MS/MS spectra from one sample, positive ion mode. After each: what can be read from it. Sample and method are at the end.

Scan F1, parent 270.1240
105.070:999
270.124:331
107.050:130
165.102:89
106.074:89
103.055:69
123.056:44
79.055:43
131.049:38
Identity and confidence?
Composition C15H16N3O2+; not identified further. Estimated probability 0.99. RT 4.8 min.
Peak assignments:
m/z 270.124 C15H16N3O2+ (precursor)
m/z 165.102 C9H13N2O+ (C6H3NO lost)
m/z 123.056 C6H7N2O+ (C9H9NO lost)
m/z 107.050 C7H7O+ (C8H9N3O lost)
m/z 105.070 C8H9+ (C7H7N3O2 lost)
m/z 103.055 C8H7+ (C7H9N3O2 lost)
m/z 79.055 C6H7+ (C9H9N3O2 lost)

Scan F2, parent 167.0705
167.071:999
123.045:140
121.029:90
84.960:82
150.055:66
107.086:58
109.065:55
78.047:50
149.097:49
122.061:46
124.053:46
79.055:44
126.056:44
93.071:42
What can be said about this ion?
Composition C9H11O3+; not identified further. Estimated probability 1.00. RT 4.8 min.
Ranked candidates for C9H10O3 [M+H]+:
7% Caffeyl alcohol, OCC=Cc1ccc(O)c(O)c1
5% 3,4-Dihydroxyphenylacetone, CC(=O)Cc1ccc(O)c(O)c1
88% other
Peak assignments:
m/z 167.071 C9H11O3+ (precursor)
m/z 124.053 C7H8O2+•
m/z 123.045 C7H7O2+ (C2H4O lost)
m/z 121.029 C7H5O2+ (C2H6O lost)
m/z 109.065 C7H9O+ (C2H2O2 lost)
m/z 93.071 C7H9+ (C2H2O3 lost)
m/z 79.055 C6H7+ (C3H4O3 lost)
m/z 78.047 C6H6+•

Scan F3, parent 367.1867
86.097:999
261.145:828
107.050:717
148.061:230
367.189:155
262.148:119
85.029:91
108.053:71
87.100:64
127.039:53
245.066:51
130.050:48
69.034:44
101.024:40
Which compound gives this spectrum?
Likely formula C18H26N2O6 ([M+H]+, ion C18H27N2O6+). Estimated probability 0.92. RT 4.9 min.
Peak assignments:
m/z 367.189 C18H27N2O6+ (precursor)
m/z 261.145 C11H21N2O5+ (C7H6O lost)
m/z 148.061 C5H10NO4+
m/z 130.050 C5H8NO3+
m/z 127.039 C6H7O3+
m/z 107.050 C7H7O+
m/z 101.024 C4H5O3+
m/z 86.097 C5H12N+
m/z 85.029 C4H5O2+
m/z 69.034 C4H5O+

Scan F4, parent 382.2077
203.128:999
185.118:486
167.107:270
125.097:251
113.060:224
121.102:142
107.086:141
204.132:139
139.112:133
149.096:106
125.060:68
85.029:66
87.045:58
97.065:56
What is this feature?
Likely formula C16H28O9 ([M+NH4]+, ion C16H32NO9+). Estimated probability 0.98. RT 4.9 min.
Peak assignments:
m/z 203.128 C10H19O4+ (C6H13NO5 lost)
m/z 185.118 C10H17O3+ (C6H15NO6 lost)
m/z 167.107 C10H15O2+
m/z 149.096 C10H13O+
m/z 139.112 C9H15O+
m/z 125.097 C8H13O+
m/z 125.060 C7H9O2+
m/z 121.102 C9H13+
m/z 113.060 C6H9O2+
m/z 107.086 C8H11+
m/z 97.065 C6H9O+
m/z 87.045 C4H7O2+
m/z 85.029 C4H5O2+

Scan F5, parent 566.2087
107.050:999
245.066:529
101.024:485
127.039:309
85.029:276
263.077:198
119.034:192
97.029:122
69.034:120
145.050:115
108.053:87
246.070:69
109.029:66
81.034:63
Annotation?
Likely formula C23H32O15 ([M+NH4]+, ion C23H36NO15+). Likely class: Saccharolipids. Estimated probability 0.99. RT 4.9 min.
Peak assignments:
m/z 263.077 C10H15O8+
m/z 245.066 C10H13O7+
m/z 145.050 C6H9O4+
m/z 127.039 C6H7O3+
m/z 119.034 C4H7O4+
m/z 109.029 C6H5O2+
m/z 107.050 C7H7O+
m/z 101.024 C4H5O3+
m/z 97.029 C5H5O2+
m/z 85.029 C4H5O2+
m/z 81.034 C5H5O+
m/z 69.034 C4H5O+

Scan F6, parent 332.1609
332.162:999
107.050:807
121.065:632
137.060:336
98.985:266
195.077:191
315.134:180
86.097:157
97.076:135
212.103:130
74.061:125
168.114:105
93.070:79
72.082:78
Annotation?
Composition C17H22N3O4+; not identified further. Estimated probability 0.95. RT 4.9 min.
Peak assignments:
m/z 332.162 C17H22N3O4+ (precursor)
m/z 212.103 C9H14N3O3+ (C8H8O lost)
m/z 195.077 C9H11N2O3+ (C8H11NO lost)
m/z 168.114 C8H14N3O+ (C9H8O3 lost)
m/z 137.060 C8H9O2+ (C9H13N3O2 lost)
m/z 121.065 C8H9O+
m/z 107.050 C7H7O+
m/z 97.076 C5H9N2+
m/z 93.070 C7H9+
m/z 86.097 C5H12N+
m/z 74.061 C3H8NO+
m/z 72.082 C4H10N+

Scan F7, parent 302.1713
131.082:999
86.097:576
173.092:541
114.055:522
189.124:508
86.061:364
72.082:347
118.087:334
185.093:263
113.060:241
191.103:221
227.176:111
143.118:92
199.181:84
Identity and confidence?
Likely formula C13H23N3O5 ([M+H]+, ion C13H24N3O5+). Estimated probability 0.97. RT 4.9 min.
Peak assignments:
m/z 227.176 C12H23N2O2+ (CHNO3 lost)
m/z 199.181 C11H23N2O+ (C2HNO4 lost)
m/z 191.103 C7H15N2O4+ (C6H9NO lost)
m/z 189.124 C8H17N2O3+ (C5H7NO2 lost)
m/z 185.093 C8H13N2O3+ (C5H11NO2 lost)
m/z 173.092 C7H13N2O3+ (C6H11NO2 lost)
m/z 143.118 C7H15N2O+ (C6H9NO4 lost)
m/z 131.082 C5H11N2O2+ (C8H13NO3 lost)
m/z 118.087 C5H12NO2+ (C8H12N2O3 lost)
m/z 114.055 C5H8NO2+ (C8H16N2O3 lost)
m/z 113.060 C6H9O2+ (C7H15N3O3 lost)
m/z 86.097 C5H12N+
m/z 86.061 C4H8NO+
m/z 72.082 C4H10N+

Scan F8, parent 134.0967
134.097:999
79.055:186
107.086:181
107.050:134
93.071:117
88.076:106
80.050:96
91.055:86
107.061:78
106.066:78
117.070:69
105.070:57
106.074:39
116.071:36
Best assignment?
Composition C9H12N+; not identified further. Estimated probability 0.99. RT 5.0 min.
Peak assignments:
m/z 134.097 C9H12N+ (precursor)
m/z 117.070 C9H9+ (NH3 lost)
m/z 107.086 C8H11+ (HCN lost)
m/z 106.066 C7H8N+ (C2H4 lost)
m/z 105.070 C8H9+ (CH3N lost)
m/z 93.071 C7H9+ (C2H3N lost)
m/z 91.055 C7H7+ (C2H5N lost)
m/z 80.050 C5H6N+ (C4H6 lost)
m/z 79.055 C6H7+ (C3H5N lost)

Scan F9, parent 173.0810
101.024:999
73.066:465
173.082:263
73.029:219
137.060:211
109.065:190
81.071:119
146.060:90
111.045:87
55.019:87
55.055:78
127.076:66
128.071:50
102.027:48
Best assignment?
Composition C8H13O4+; not identified further. Estimated probability 1.00. RT 5.0 min.
Peak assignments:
m/z 173.082 C8H13O4+ (precursor)
m/z 137.060 C8H9O2+ (2 H2O lost)
m/z 127.076 C7H11O2+ (CH2O2 lost)
m/z 111.045 C6H7O2+ (C2H6O2 lost)
m/z 109.065 C7H9O+ (CH2O2 + H2O lost)
m/z 101.024 C4H5O3+ (C4H8O lost)
m/z 81.071 C6H9+ (C2H4O4 lost)
m/z 73.066 C4H9O+ (C4H4O3 lost)
m/z 73.029 C3H5O2+ (C5H8O2 lost)
m/z 55.055 C4H7+ (C4H6O4 lost)
m/z 55.019 C3H3O+ (C5H10O3 lost)

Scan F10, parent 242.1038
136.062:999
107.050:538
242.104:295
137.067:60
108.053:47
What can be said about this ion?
Likely formula C12H11N5O ([M+H]+, ion C12H12N5O+). Likely class: Imidazopyrimidines. Estimated probability 0.98. RT 5.0 min.
Peak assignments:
m/z 242.104 C12H12N5O+ (precursor)
m/z 136.062 C5H6N5+ (C7H6O lost)
m/z 107.050 C7H7O+ (C5H5N5 lost)

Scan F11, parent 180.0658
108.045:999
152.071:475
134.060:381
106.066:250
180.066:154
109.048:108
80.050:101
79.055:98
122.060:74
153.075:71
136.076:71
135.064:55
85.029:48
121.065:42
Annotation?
Composition C9H10NO3+; not identified further. Estimated probability 1.00. RT 5.0 min.
Peak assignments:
m/z 180.066 C9H10NO3+ (precursor)
m/z 152.071 C8H10NO2+ (CO lost)
m/z 136.076 C8H10NO+ (CO2 lost)
m/z 134.060 C8H8NO+ (CH2O2 lost)
m/z 122.060 C7H8NO+ (C2H2O2 lost)
m/z 121.065 C8H9O+ (CHNO2 lost)
m/z 108.045 C6H6NO+ (C3H4O2 lost)
m/z 106.066 C7H8N+ (C2H2O3 lost)
m/z 85.029 C4H5O2+ (C5H5NO lost)
m/z 80.050 C5H6N+ (C4H4O3 lost)
m/z 79.055 C6H7+ (C3H3NO3 lost)

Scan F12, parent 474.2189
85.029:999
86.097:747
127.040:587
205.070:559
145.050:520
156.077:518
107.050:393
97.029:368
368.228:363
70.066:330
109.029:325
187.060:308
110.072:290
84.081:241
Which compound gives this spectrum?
Composition C18H36NO13+; not identified further. Estimated probability 0.99. RT 5.0 min.
Peak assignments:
m/z 368.228 C16H34NO8+ (C2H2O5 lost)
m/z 187.060 C8H11O5+
m/z 145.050 C6H9O4+
m/z 127.040 C6H7O3+
m/z 109.029 C6H5O2+
m/z 107.050 C7H7O+
m/z 97.029 C5H5O2+
m/z 85.029 C4H5O2+

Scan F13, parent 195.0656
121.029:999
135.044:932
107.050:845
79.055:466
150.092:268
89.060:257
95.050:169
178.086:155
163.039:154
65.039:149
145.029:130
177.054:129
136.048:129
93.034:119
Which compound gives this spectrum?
Likely formula C10H10O4 ([M+H]+, ion C10H11O4+). Estimated probability 0.93. RT 5.0 min.
Peak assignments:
m/z 177.054 C10H9O3+ (H2O lost)
m/z 163.039 C9H7O3+ (CH4O lost)
m/z 145.029 C9H5O2+ (CH6O2 lost)
m/z 135.044 C8H7O2+ (C2H4O2 lost)
m/z 121.029 C7H5O2+ (C3H6O2 lost)
m/z 107.050 C7H7O+ (C3H4O3 lost)
m/z 95.050 C6H7O+ (C4H4O3 lost)
m/z 93.034 C6H5O+ (C4H6O3 lost)
m/z 79.055 C6H7+ (C4H4O4 lost)
m/z 65.039 C5H5+ (C5H6O4 lost)

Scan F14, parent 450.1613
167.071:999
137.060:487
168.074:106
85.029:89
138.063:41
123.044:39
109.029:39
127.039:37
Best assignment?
Likely formula C18H24O12 ([M+NH4]+, ion C18H28NO12+). Estimated probability 0.93. RT 5.1 min.
Peak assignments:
m/z 167.071 C9H11O3+
m/z 137.060 C8H9O2+
m/z 85.029 C4H5O2+

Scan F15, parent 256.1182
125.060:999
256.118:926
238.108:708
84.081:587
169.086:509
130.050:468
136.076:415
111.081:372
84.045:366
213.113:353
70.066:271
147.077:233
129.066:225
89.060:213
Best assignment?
Composition C12H18NO5+; not identified further. Estimated probability 0.99. RT 5.1 min.
Ranked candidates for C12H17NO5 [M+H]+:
15% Rubrobramide, CC(C)CC12NC(=O)C3(O)C(=O)CC(C)(OC13)O2
6% 2-(hexa-2,4-dienoylamino)hexanedioic acid, CC=CC=CC(=O)NC(CCCC(=O)O)C(=O)O
3% 2-(hept-6-ynoylamino)pentanedioic acid, C#CCCCCC(=O)NC(CCC(=O)O)C(=O)O (in silico)
76% other
Peak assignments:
m/z 256.118 C12H18NO5+ (precursor)
m/z 238.108 C12H16NO4+ (H2O lost)
m/z 213.113 C11H17O4+ (HNCO lost)
m/z 169.086 C9H13O3+ (C3H5NO2 lost)
m/z 136.076 C8H10NO+ (C4H8O4 lost)
m/z 130.050 C5H8NO3+ (C7H10O2 lost)
m/z 125.060 C7H9O2+ (C5H9NO3 lost)
m/z 111.081 C7H11O+ (C5H7NO4 lost)
m/z 89.060 C4H9O2+ (C8H9NO3 lost)
m/z 84.081 C5H10N+ (C7H8O5 lost)
m/z 84.045 C4H6NO+ (C8H12O4 lost)
m/z 70.066 C4H8N+ (C8H10O5 lost)

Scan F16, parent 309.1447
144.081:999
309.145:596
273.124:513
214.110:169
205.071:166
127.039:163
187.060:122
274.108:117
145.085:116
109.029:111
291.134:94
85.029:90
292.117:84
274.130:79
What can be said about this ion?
Ion formula probably C15H21N2O5+. Estimated probability 0.84. RT 5.1 min.
Peak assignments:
m/z 309.145 C15H21N2O5+ (precursor)
m/z 291.134 C15H19N2O4+ (H2O lost)
m/z 274.108 C15H16NO4+ (H2O + NH3 lost)
m/z 273.124 C15H17N2O3+ (2 H2O lost)
m/z 187.060 C8H11O5+ (C7H10N2 lost)
m/z 144.081 C10H10N+ (C5H11NO5 lost)
m/z 127.039 C6H7O3+ (C9H14N2O2 lost)
m/z 109.029 C6H5O2+
m/z 85.029 C4H5O2+

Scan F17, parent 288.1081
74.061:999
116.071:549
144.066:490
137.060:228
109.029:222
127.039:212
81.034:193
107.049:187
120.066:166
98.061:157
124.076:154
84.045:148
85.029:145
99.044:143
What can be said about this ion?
Composition C12H18NO7+; not identified further. Likely class: Carboxylic acids and derivatives. Estimated probability 0.97. RT 5.1 min.
Peak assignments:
m/z 144.066 C6H10NO3+ (C6H8O4 lost)
m/z 137.060 C8H9O2+ (C4H9NO5 lost)
m/z 127.039 C6H7O3+ (C6H11NO4 lost)
m/z 124.076 C7H10NO+ (C5H8O6 lost)
m/z 120.066 C4H10NO3+ (C8H8O4 lost)
m/z 116.071 C5H10NO2+ (C7H8O5 lost)
m/z 109.029 C6H5O2+ (C6H13NO5 lost)
m/z 107.049 C7H7O+ (C5H11NO6 lost)
m/z 99.044 C5H7O2+ (C7H11NO5 lost)
m/z 98.061 C5H8NO+ (C7H10O6 lost)
m/z 85.029 C4H5O2+
m/z 84.045 C4H6NO+
m/z 81.034 C5H5O+
m/z 74.061 C3H8NO+

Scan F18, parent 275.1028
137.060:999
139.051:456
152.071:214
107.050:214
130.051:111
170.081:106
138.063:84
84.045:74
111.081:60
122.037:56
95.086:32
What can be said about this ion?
Likely formula C14H14N2O4 ([M+H]+, ion C14H15N2O4+). Estimated probability 0.93. RT 5.1 min.
Peak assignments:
m/z 170.081 C8H12NO3+ (C6H3NO lost)
m/z 152.071 C8H10NO2+ (C6H5NO2 lost)
m/z 139.051 C6H7N2O2+ (C8H8O2 lost)
m/z 137.060 C8H9O2+ (C6H6N2O2 lost)
m/z 130.051 C5H8NO3+ (C9H7NO lost)
m/z 111.081 C7H11O+ (C7H4N2O3 lost)
m/z 107.050 C7H7O+ (C7H8N2O3 lost)
m/z 84.045 C4H6NO+ (C10H9NO3 lost)

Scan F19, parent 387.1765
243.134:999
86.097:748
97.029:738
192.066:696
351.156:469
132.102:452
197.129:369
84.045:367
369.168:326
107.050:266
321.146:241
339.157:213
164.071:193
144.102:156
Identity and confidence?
Ion formula probably C17H27N2O8+. Estimated probability 0.64. RT 5.1 min.
Peak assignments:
m/z 369.168 C17H25N2O7+ (H2O lost)
m/z 351.156 C17H23N2O6+ (2 H2O lost)
m/z 339.157 C16H23N2O6+ (CH4O2 lost)
m/z 321.146 C16H21N2O5+ (CH6O3 lost)
m/z 243.134 C11H19N2O4+ (C6H8O4 lost)
m/z 197.129 C10H17N2O2+ (C7H10O6 lost)
m/z 192.066 C10H10NO3+ (C7H17NO5 lost)
m/z 164.071 C9H10NO2+
m/z 144.102 C7H14NO2+
m/z 132.102 C6H14NO2+
m/z 107.050 C7H7O+
m/z 97.029 C5H5O2+
m/z 86.097 C5H12N+
m/z 84.045 C4H6NO+

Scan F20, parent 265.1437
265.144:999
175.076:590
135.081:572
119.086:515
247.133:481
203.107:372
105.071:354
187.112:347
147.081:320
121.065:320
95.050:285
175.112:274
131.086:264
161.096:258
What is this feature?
Composition C15H21O4+; not identified further. Estimated probability 1.00. RT 5.1 min.
Peak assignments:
m/z 265.144 C15H21O4+ (precursor)
m/z 247.133 C15H19O3+ (H2O lost)
m/z 203.107 C13H15O2+ (C2H6O2 lost)
m/z 187.112 C13H15O+ (C2H6O3 lost)
m/z 175.112 C12H15O+ (C3H6O3 lost)
m/z 175.076 C11H11O2+ (C4H10O2 lost)
m/z 161.096 C11H13O+ (C4H8O3 lost)
m/z 147.081 C10H11O+ (C5H10O3 lost)
m/z 135.081 C9H11O+ (C6H10O3 lost)
m/z 131.086 C10H11+ (C5H10O4 lost)
m/z 121.065 C8H9O+ (C7H12O3 lost)
m/z 119.086 C9H11+ (C6H10O4 lost)
m/z 105.071 C8H9+ (C7H12O4 lost)
m/z 95.050 C6H7O+ (C9H14O3 lost)

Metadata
Organism or sample type: Cyrtopodium glutiniferum
Mass spectrometer: Q Exactive Plus
Preparation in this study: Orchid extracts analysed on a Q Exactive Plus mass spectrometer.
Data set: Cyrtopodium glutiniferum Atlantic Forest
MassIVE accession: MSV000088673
